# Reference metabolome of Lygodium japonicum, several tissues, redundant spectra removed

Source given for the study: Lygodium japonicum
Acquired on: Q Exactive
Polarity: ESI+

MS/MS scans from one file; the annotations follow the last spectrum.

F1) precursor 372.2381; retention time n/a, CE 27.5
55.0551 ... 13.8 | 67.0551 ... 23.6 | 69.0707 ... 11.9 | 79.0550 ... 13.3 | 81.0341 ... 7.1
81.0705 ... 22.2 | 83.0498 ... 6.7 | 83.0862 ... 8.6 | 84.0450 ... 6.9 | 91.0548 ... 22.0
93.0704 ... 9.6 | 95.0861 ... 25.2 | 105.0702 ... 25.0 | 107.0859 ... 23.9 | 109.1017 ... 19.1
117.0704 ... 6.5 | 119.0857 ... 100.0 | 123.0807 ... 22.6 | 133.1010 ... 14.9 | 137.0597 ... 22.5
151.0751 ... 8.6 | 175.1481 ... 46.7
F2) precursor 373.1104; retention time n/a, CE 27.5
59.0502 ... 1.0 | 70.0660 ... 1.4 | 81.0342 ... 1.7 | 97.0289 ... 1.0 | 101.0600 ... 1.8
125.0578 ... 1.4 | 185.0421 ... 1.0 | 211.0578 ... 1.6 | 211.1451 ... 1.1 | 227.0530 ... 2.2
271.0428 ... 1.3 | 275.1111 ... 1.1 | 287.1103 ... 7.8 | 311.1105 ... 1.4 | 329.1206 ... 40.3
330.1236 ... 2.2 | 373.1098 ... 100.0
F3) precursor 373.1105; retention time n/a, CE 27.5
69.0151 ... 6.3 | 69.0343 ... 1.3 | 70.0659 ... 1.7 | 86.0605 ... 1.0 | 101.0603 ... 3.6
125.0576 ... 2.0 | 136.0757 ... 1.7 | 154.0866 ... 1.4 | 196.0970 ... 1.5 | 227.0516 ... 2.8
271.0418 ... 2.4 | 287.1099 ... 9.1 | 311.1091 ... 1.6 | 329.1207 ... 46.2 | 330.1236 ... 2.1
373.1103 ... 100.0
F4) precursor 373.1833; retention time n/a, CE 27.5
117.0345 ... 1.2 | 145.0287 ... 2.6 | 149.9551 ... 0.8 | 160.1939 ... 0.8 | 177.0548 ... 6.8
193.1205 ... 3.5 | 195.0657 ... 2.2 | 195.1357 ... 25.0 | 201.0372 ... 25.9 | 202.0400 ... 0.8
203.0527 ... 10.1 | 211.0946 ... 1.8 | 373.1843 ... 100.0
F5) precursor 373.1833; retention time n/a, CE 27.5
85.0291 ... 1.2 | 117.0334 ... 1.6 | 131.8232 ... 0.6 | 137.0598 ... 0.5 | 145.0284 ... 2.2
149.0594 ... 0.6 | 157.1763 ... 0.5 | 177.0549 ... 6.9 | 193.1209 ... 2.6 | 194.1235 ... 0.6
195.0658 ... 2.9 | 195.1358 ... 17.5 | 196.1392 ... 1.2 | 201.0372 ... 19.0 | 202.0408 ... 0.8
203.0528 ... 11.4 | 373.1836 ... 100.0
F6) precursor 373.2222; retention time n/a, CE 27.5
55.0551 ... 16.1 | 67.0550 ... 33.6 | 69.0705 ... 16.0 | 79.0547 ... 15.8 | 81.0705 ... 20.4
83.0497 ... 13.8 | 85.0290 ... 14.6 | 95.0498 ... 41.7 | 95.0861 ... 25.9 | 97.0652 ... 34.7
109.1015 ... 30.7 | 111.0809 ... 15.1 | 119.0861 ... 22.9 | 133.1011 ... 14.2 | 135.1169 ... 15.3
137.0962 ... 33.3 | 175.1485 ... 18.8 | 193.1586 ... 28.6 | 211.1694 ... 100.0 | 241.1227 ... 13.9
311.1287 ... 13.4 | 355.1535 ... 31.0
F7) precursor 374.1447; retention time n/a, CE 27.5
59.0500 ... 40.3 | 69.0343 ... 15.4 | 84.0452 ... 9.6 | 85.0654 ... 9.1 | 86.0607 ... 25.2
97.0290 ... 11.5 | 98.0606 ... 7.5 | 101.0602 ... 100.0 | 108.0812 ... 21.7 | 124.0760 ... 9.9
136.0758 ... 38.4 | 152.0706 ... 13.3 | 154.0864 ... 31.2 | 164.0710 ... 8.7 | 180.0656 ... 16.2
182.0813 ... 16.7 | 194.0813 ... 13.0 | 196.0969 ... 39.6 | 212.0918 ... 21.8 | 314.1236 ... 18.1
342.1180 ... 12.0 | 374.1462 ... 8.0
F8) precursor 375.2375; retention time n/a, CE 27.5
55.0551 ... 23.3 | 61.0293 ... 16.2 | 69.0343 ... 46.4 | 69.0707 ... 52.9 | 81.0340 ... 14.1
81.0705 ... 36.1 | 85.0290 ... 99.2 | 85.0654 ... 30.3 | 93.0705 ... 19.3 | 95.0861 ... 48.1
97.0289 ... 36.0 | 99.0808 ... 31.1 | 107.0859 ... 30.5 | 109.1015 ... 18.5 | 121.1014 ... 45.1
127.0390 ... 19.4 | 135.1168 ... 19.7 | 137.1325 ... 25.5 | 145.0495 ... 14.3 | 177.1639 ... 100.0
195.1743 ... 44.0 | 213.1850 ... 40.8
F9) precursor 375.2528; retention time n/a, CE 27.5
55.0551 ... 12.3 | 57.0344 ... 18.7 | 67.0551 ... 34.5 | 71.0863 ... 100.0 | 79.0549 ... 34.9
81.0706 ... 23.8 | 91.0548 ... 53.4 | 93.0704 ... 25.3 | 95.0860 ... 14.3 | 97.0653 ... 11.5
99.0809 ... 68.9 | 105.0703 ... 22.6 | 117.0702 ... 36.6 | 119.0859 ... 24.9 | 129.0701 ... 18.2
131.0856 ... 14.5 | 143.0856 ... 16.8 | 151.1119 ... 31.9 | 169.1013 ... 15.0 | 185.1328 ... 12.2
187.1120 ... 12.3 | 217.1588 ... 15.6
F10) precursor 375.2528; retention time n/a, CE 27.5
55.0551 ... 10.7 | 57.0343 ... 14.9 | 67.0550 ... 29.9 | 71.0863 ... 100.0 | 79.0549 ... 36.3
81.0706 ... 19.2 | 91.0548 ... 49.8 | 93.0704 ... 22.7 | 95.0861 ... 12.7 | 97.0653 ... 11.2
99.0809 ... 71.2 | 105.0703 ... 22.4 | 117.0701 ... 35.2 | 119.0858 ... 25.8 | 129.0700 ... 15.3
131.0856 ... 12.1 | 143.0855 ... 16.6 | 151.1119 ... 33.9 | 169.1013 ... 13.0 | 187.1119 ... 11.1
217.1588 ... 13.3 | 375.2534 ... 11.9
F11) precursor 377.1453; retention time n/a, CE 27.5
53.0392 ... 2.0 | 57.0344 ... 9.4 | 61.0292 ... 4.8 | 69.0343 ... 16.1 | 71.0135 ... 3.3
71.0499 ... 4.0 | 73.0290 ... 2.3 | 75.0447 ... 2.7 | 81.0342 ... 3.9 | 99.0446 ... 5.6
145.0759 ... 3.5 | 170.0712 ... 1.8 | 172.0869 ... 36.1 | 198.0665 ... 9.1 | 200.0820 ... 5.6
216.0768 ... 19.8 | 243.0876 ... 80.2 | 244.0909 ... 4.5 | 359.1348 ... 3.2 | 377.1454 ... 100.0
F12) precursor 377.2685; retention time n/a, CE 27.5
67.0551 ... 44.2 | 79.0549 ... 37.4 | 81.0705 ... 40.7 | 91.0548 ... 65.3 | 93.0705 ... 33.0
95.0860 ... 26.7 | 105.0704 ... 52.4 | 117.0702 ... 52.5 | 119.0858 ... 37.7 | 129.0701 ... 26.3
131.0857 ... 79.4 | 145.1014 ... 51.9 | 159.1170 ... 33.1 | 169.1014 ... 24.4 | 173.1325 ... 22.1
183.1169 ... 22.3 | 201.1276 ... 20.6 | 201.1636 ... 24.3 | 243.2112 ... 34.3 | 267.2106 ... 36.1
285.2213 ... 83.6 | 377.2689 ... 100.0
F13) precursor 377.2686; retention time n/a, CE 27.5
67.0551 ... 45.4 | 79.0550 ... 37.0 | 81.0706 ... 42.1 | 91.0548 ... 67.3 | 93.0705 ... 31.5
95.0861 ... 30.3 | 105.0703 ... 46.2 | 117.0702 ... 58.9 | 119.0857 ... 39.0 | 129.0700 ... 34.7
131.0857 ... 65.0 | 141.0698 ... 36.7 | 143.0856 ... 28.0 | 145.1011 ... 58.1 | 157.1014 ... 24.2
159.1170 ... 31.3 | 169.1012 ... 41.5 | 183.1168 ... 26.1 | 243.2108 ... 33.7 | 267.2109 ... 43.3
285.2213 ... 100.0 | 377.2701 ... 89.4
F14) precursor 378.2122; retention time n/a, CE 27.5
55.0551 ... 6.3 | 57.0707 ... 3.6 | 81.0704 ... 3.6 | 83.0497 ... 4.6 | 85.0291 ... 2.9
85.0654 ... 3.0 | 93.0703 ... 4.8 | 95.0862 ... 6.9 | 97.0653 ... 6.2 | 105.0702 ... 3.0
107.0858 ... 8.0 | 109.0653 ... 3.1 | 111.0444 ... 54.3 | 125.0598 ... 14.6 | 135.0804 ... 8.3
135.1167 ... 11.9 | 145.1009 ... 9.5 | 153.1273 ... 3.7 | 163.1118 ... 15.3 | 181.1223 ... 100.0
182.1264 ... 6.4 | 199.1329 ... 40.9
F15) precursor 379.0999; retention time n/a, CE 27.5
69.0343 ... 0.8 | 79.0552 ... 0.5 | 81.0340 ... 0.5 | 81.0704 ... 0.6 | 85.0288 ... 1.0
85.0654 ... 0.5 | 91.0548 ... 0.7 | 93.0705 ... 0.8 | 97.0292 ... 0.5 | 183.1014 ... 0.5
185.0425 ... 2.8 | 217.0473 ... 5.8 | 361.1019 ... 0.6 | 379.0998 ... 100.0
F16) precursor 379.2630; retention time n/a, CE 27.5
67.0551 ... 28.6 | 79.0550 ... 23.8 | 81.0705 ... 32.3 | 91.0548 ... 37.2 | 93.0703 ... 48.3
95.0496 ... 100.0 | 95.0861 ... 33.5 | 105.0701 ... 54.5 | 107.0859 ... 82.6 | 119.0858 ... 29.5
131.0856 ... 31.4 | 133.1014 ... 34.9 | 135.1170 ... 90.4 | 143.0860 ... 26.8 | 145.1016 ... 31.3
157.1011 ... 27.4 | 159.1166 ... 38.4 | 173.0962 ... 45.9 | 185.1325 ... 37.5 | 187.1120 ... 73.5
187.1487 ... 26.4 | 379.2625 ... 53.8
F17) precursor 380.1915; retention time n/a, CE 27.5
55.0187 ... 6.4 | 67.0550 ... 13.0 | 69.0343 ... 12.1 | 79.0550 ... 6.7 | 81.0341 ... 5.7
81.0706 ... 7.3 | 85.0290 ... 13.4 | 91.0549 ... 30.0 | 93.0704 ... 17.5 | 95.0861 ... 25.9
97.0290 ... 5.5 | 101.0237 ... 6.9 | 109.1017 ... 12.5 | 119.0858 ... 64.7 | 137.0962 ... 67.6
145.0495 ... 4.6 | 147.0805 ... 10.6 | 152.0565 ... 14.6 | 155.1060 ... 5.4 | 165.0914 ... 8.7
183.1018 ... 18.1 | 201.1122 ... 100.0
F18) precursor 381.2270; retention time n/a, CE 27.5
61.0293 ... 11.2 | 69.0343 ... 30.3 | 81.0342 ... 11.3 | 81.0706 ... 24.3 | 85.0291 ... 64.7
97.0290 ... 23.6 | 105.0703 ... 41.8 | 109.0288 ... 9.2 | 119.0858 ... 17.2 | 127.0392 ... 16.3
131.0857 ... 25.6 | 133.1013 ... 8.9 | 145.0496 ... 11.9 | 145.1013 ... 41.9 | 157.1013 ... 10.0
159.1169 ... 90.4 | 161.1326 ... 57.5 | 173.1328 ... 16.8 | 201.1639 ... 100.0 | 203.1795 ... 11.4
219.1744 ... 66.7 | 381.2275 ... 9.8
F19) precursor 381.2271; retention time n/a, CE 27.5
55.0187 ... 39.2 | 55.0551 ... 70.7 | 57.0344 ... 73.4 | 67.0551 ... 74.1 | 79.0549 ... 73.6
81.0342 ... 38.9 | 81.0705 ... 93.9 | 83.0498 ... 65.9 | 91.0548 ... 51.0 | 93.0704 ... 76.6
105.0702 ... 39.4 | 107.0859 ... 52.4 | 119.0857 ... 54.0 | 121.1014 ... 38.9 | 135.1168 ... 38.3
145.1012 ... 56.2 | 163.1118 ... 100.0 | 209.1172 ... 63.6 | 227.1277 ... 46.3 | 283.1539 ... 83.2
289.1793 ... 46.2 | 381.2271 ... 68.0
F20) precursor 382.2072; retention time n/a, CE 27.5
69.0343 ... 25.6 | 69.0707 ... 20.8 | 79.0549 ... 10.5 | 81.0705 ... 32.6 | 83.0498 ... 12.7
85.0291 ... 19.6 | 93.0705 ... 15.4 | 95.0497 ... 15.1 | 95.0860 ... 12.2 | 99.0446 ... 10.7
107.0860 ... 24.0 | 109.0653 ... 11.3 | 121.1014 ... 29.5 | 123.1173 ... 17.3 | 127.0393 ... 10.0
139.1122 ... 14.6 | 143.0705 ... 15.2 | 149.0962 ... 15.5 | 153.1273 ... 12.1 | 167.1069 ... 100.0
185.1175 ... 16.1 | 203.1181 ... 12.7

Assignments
F1 (372.2381): C19H34NO6+; most likely C19H30O6 as [M+NH4]+. No structure assigned.
Peaks:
  55.0551 = C4H7+
  67.0551 = C5H7+
  69.0707 = C5H9+
  79.0550 = C6H7+
  81.0341 = C5H5O+
  81.0705 = C6H9+
  83.0498 = C5H7O+
  83.0862 = C6H11+
  91.0548 = C7H7+
  93.0704 = C7H9+
  95.0861 = C7H11+
  105.0702 = C8H9+
  107.0859 = C8H11+
  109.1017 = C8H13+
  117.0704 = C9H9+
  119.0857 = C9H11+
  123.0807 = C8H11O+
  133.1010 = C10H13+
  137.0597 = C8H9O2+
  151.0751 = C9H11O2+
  175.1481 = C13H19+
F2 (373.1104): C14H22NaO10+; most likely C14H22O10 as [M+Na]+. No structure assigned.
Peaks:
  81.0342 = C5H5O+
  101.0600 = C5H9O2+
  227.0530 = C8H12NaO6+
  287.1103 = C11H20NaO7+ (loss of C3H2O3)
  329.1206 = C13H22NaO8+ (loss of CO2)
  373.1098 = precursor
F3 (373.1105): C14H22NaO10+; most likely C14H22O10 as [M+Na]+. No structure assigned.
Peaks:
  101.0603 = C5H9O2+
  125.0576 = C5H10NaO2+
  287.1099 = C11H20NaO7+ (loss of C3H2O3)
  329.1207 = C13H22NaO8+ (loss of CO2)
  373.1103 = precursor
F4 (373.1833): C16H30NaO8+; most likely C16H30O8 as [M+Na]+. No structure assigned. Likely class: Fatty Acyls.
Peaks:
  117.0345 = C8H5O+
  145.0287 = C9H5O2+
  177.0548 = C10H9O3+
  193.1205 = C10H18NaO2+
  195.0657 = C10H11O4+
  195.1357 = C10H20NaO2+
  201.0372 = C6H10NaO6+
  203.0527 = C6H12NaO6+
  211.0946 = C9H16NaO4+
  373.1843 = precursor
F5 (373.1833): C16H30NaO8+; most likely C16H30O8 as [M+Na]+. No structure assigned. Likely class: Fatty Acyls.
Peaks:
  85.0291 = C4H5O2+
  117.0334 = C8H5O+
  145.0284 = C9H5O2+
  177.0549 = C10H9O3+
  193.1209 = C10H18NaO2+
  195.0658 = C10H11O4+
  195.1358 = C10H20NaO2+
  201.0372 = C6H10NaO6+
  203.0528 = C6H12NaO6+
  373.1836 = precursor
F6 (373.2222): C19H33O7+; most likely C19H32O7 as [M+H]+. No structure assigned.
Possible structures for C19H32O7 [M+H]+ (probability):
  Megastigm-5-en-4-one 9-glucoside, CC1=C(CCC(C)OC2OC(CO)C(O)C(O)C2O)C(C)(C)CCC1=O, p=0.15
  CC1=CC(=O)CC(C)(C)C1CCC(C)OC1OC(CO)C(O)C(O)C1O, p=0.08
  none of these, p=0.77
Peaks:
  55.0551 = C4H7+
  67.0550 = C5H7+
  69.0705 = C5H9+
  79.0547 = C6H7+
  81.0705 = C6H9+
  83.0497 = C5H7O+
  85.0290 = C4H5O2+
  95.0498 = C6H7O+
  95.0861 = C7H11+
  97.0652 = C6H9O+
  109.1015 = C8H13+
  111.0809 = C7H11O+
  119.0861 = C9H11+
  133.1011 = C10H13+
  135.1169 = C10H15+
  137.0962 = C9H13O+
  175.1485 = C13H19+
  193.1586 = C13H21O+
  211.1694 = C13H23O2+
  241.1227 = C16H17O2+
F7 (374.1447): Ion formula C16H24NO9+; adduct and structure open.
Peaks:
  59.0500 = C3H7O+
  69.0343 = C4H5O+
  84.0452 = C4H6NO+
  85.0654 = C5H9O+
  86.0607 = C4H8NO+
  97.0290 = C5H5O2+
  98.0606 = C5H8NO+
  101.0602 = C5H9O2+
  108.0812 = C7H10N+
  124.0760 = C7H10NO+
  136.0758 = C8H10NO+
  152.0706 = C8H10NO2+
  154.0864 = C8H12NO2+
  164.0710 = C9H10NO2+
  180.0656 = C9H10NO3+
  182.0813 = C9H12NO3+
  194.0813 = C10H12NO3+
  196.0969 = C10H14NO3+
  212.0918 = C10H14NO4+
  314.1236 = C14H20NO7+ (loss of C2H4O2)
  342.1180 = C15H20NO8+ (loss of CH4O)
  374.1462 = precursor
F8 (375.2375): Ion formula C19H35O7+; adduct and structure open.
Peaks:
  55.0551 = C4H7+
  61.0293 = C2H5O2+
  69.0343 = C4H5O+
  69.0707 = C5H9+
  81.0340 = C5H5O+
  81.0705 = C6H9+
  85.0290 = C4H5O2+
  85.0654 = C5H9O+
  93.0705 = C7H9+
  95.0861 = C7H11+
  97.0289 = C5H5O2+
  99.0808 = C6H11O+
  107.0859 = C8H11+
  109.1015 = C8H13+
  121.1014 = C9H13+
  127.0390 = C6H7O3+
  135.1168 = C10H15+
  137.1325 = C10H17+
  145.0495 = C6H9O4+
  177.1639 = C13H21+
  195.1743 = C13H23O+
  213.1850 = C13H25O2+
F9 (375.2528): Ion formula C23H35O4+; adduct and structure open.
Peaks:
  55.0551 = C4H7+
  57.0344 = C3H5O+
  67.0551 = C5H7+
  71.0863 = C5H11+
  79.0549 = C6H7+
  81.0706 = C6H9+
  91.0548 = C7H7+
  93.0704 = C7H9+
  95.0860 = C7H11+
  97.0653 = C6H9O+
  99.0809 = C6H11O+
  105.0703 = C8H9+
  117.0702 = C9H9+
  119.0859 = C9H11+
  129.0701 = C10H9+
  131.0856 = C10H11+
  143.0856 = C11H11+
  151.1119 = C10H15O+
  169.1013 = C13H13+
  185.1328 = C14H17+
  187.1120 = C13H15O+
  217.1588 = C15H21O+
F10 (375.2528): Ion formula C23H35O4+; adduct and structure open.
Peaks:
  55.0551 = C4H7+
  57.0343 = C3H5O+
  67.0550 = C5H7+
  71.0863 = C5H11+
  79.0549 = C6H7+
  81.0706 = C6H9+
  91.0548 = C7H7+
  93.0704 = C7H9+
  95.0861 = C7H11+
  97.0653 = C6H9O+
  99.0809 = C6H11O+
  105.0703 = C8H9+
  117.0701 = C9H9+
  119.0858 = C9H11+
  129.0700 = C10H9+
  131.0856 = C10H11+
  143.0855 = C11H11+
  151.1119 = C10H15O+
  169.1013 = C13H13+
  187.1119 = C13H15O+
  217.1588 = C15H21O+
  375.2534 = precursor
F11 (377.1453): Riboflavin, C17H20N4O6, [M+H]+, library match (level 2). SMILES Cc1cc2nc3c(=O)[nH]c(=O)nc-3n(CC(O)C(O)C(O)CO)c2cc1C. Belongs to Organoheterocyclic compounds / Pteridines and derivatives.
Peaks:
  53.0392 = C4H5+
  57.0344 = C3H5O+
  61.0292 = C2H5O2+
  69.0343 = C4H5O+
  71.0135 = C3H3O2+
  71.0499 = C4H7O+
  73.0290 = C3H5O2+
  75.0447 = C3H7O2+
  81.0342 = C5H5O+
  99.0446 = C5H7O2+
  172.0869 = C10H10N3+
  198.0665 = C11H8N3O+
  200.0820 = C11H10N3O+
  216.0768 = C11H10N3O2+
  359.1348 = C17H19N4O5+ (loss of H2O)
  377.1454 = precursor
F12 (377.2685): Ion formula C23H37O4+; adduct and structure open.
Peaks:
  67.0551 = C5H7+
  79.0549 = C6H7+
  81.0705 = C6H9+
  91.0548 = C7H7+
  93.0705 = C7H9+
  95.0860 = C7H11+
  105.0704 = C8H9+
  117.0702 = C9H9+
  119.0858 = C9H11+
  129.0701 = C10H9+
  131.0857 = C10H11+
  145.1014 = C11H13+
  159.1170 = C12H15+
  169.1014 = C13H13+
  173.1325 = C13H17+
  183.1169 = C14H15+
  201.1276 = C14H17O+
  201.1636 = C15H21+
  243.2112 = C18H27+
  267.2106 = C20H27+
  285.2213 = C20H29O+ (loss of C3H8O3)
  377.2689 = precursor
F13 (377.2686): Ion formula C23H37O4+; adduct and structure open.
Peaks:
  67.0551 = C5H7+
  79.0550 = C6H7+
  81.0706 = C6H9+
  91.0548 = C7H7+
  93.0705 = C7H9+
  95.0861 = C7H11+
  105.0703 = C8H9+
  117.0702 = C9H9+
  119.0857 = C9H11+
  129.0700 = C10H9+
  131.0857 = C10H11+
  141.0698 = C11H9+
  143.0856 = C11H11+
  145.1011 = C11H13+
  157.1014 = C12H13+
  159.1170 = C12H15+
  169.1012 = C13H13+
  183.1168 = C14H15+
  243.2108 = C18H27+
  267.2109 = C20H27+
  285.2213 = C20H29O+ (loss of C3H8O3)
  377.2701 = precursor
F14 (378.2122): C17H32NO8+; most likely C17H28O8 as [M+NH4]+. No structure assigned.
Peaks:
  55.0551 = C4H7+
  83.0497 = C5H7O+
  93.0703 = C7H9+
  95.0862 = C7H11+
  97.0653 = C6H9O+
  107.0858 = C8H11+
  111.0444 = C6H7O2+
  125.0598 = C7H9O2+
  135.0804 = C9H11O+
  135.1167 = C10H15+
  145.1009 = C11H13+
  163.1118 = C11H15O+
  181.1223 = C11H17O2+
  199.1329 = C11H19O3+
F15 (379.0999): C16H20NaO9+; most likely C16H20O9 as [M+Na]+. No structure assigned. Likely class: Organooxygen compounds.
Possible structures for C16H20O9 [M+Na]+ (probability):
  Gentiopicroside, C=CC1C2=CCOC(=O)C2=COC1OC1OC(CO)C(O)C(O)C1O, p=0.30
  COc1cc(C=CC(=O)O)ccc1OC1OC(CO)C(O)C(O)C1O, p=0.06
  COc1ccc(C=CC(=O)O)c(OC2OC(CO)C(O)C(O)C2O)c1, p=0.05
  none of these, p=0.59
Peaks:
  69.0343 = C4H5O+
  79.0552 = C6H7+
  81.0340 = C5H5O+
  81.0704 = C6H9+
  85.0288 = C4H5O2+
  85.0654 = C5H9O+
  91.0548 = C7H7+
  93.0705 = C7H9+
  97.0292 = C5H5O2+
  183.1014 = C10H15O3+
  185.0425 = C6H10NaO5+
  217.0473 = C10H10NaO4+
  379.0998 = precursor
F16 (379.2630): Ion formula C26H35O2+; adduct and structure open.
Peaks:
  67.0551 = C5H7+
  79.0550 = C6H7+
  81.0705 = C6H9+
  91.0548 = C7H7+
  93.0703 = C7H9+
  95.0496 = C6H7O+
  95.0861 = C7H11+
  105.0701 = C8H9+
  107.0859 = C8H11+
  119.0858 = C9H11+
  131.0856 = C10H11+
  133.1014 = C10H13+
  135.1170 = C10H15+
  143.0860 = C11H11+
  145.1016 = C11H13+
  157.1011 = C12H13+
  159.1166 = C12H15+
  173.0962 = C12H13O+
  185.1325 = C14H17+
  187.1120 = C13H15O+
  187.1487 = C14H19+
  379.2625 = precursor
F17 (380.1915): C16H30NO9+; most likely C16H26O9 as [M+NH4]+. No structure assigned.
Peaks:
  55.0187 = C3H3O+
  67.0550 = C5H7+
  69.0343 = C4H5O+
  79.0550 = C6H7+
  81.0341 = C5H5O+
  81.0706 = C6H9+
  85.0290 = C4H5O2+
  91.0549 = C7H7+
  93.0704 = C7H9+
  95.0861 = C7H11+
  97.0290 = C5H5O2+
  101.0237 = C4H5O3+
  109.1017 = C8H13+
  119.0858 = C9H11+
  137.0962 = C9H13O+
  145.0495 = C6H9O4+
  147.0805 = C10H11O+
  152.0565 = C4H10NO5+
  165.0914 = C10H13O2+
  183.1018 = C10H15O3+
  201.1122 = C10H17O4+
F18 (381.2270): Ion formula C21H33O6+; adduct and structure open. Likely class: Prenol lipids.
Peaks:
  61.0293 = C2H5O2+
  69.0343 = C4H5O+
  81.0342 = C5H5O+
  81.0706 = C6H9+
  85.0291 = C4H5O2+
  97.0290 = C5H5O2+
  105.0703 = C8H9+
  109.0288 = C6H5O2+
  119.0858 = C9H11+
  127.0392 = C6H7O3+
  131.0857 = C10H11+
  133.1013 = C10H13+
  145.0496 = C6H9O4+
  145.1013 = C11H13+
  157.1013 = C12H13+
  159.1169 = C12H15+
  161.1326 = C12H17+
  173.1328 = C13H17+
  201.1639 = C15H21+
  203.1795 = C15H23+
  219.1744 = C15H23O+
  381.2275 = precursor
F19 (381.2271): Ion formula C21H33O6+; adduct and structure open.
Peaks:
  55.0187 = C3H3O+
  55.0551 = C4H7+
  57.0344 = C3H5O+
  67.0551 = C5H7+
  79.0549 = C6H7+
  81.0342 = C5H5O+
  81.0705 = C6H9+
  83.0498 = C5H7O+
  91.0548 = C7H7+
  93.0704 = C7H9+
  105.0702 = C8H9+
  107.0859 = C8H11+
  119.0857 = C9H11+
  121.1014 = C9H13+
  135.1168 = C10H15+
  145.1012 = C11H13+
  163.1118 = C11H15O+
  209.1172 = C12H17O3+
  227.1277 = C12H19O4+
  283.1539 = C15H23O5+ (loss of C6H10O)
  381.2271 = precursor
F20 (382.2072): Ion formula C16H32NO9+; adduct and structure open.
Peaks:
  69.0343 = C4H5O+
  69.0707 = C5H9+
  79.0549 = C6H7+
  81.0705 = C6H9+
  83.0498 = C5H7O+
  85.0291 = C4H5O2+
  93.0705 = C7H9+
  95.0497 = C6H7O+
  95.0860 = C7H11+
  99.0446 = C5H7O2+
  107.0860 = C8H11+
  109.0653 = C7H9O+
  121.1014 = C9H13+
  123.1173 = C9H15+
  127.0393 = C6H7O3+
  139.1122 = C9H15O+
  143.0705 = C7H11O3+
  149.0962 = C10H13O+
  153.1273 = C10H17O+
  167.1069 = C10H15O2+
  185.1175 = C10H17O3+
